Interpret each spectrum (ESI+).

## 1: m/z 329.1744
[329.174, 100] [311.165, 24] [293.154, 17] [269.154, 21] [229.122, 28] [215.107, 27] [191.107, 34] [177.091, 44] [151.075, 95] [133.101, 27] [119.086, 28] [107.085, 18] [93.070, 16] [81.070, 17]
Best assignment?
The ion is C20H25O4+. RT 366 s.
Peak assignments: 81.070 C6H9+ | 93.070 C7H9+ | 107.085 C8H11+ | 119.086 C9H11+ | 151.075 C9H11O2+ | 177.091 C11H13O2+ | 191.107 C12H15O2+ | 215.107 C14H15O2+ | 229.122 C15H17O2+ | 269.154 C18H21O2+ (C2H4O2 lost) | 293.154 C20H21O2+ (2 H2O lost) | 311.165 C20H23O3+ (H2O lost) | 329.174 precursor

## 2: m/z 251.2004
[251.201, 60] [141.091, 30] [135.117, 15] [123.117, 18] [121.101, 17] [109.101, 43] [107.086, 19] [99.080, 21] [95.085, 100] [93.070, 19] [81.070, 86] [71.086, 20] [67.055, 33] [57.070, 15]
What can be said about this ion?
The ion is C16H27O2+. Likely class: Fatty Acyls. RT 366 s.
Peak assignments: 57.070 C4H9+ | 67.055 C5H7+ | 71.086 C5H11+ | 81.070 C6H9+ | 93.070 C7H9+ | 95.085 C7H11+ | 99.080 C6H11O+ | 107.086 C8H11+ | 109.101 C8H13+ | 123.117 C9H15+ | 135.117 C10H15+ | 141.091 C8H13O2+ | 251.201 precursor

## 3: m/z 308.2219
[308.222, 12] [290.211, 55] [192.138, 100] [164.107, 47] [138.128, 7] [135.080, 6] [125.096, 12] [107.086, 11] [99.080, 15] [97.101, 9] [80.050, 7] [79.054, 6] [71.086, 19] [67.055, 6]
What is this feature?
Likely formula C18H29NO3 ([M+H]+, ion C18H30NO3+). RT 367 s.
Peak assignments: 67.055 C5H7+ | 71.086 C5H11+ | 79.054 C6H7+ | 80.050 C5H6N+ | 97.101 C7H13+ | 99.080 C6H11O+ | 107.086 C8H11+ | 125.096 C8H13O+ | 135.080 C9H11O+ | 138.128 C9H16N+ | 164.107 C10H14NO+ | 192.138 C12H18NO+ | 290.211 C18H28NO2+ (H2O lost) | 308.222 precursor

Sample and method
Source given for the study: environmental samples
Mass spectrometer: Q Exactive
Preparation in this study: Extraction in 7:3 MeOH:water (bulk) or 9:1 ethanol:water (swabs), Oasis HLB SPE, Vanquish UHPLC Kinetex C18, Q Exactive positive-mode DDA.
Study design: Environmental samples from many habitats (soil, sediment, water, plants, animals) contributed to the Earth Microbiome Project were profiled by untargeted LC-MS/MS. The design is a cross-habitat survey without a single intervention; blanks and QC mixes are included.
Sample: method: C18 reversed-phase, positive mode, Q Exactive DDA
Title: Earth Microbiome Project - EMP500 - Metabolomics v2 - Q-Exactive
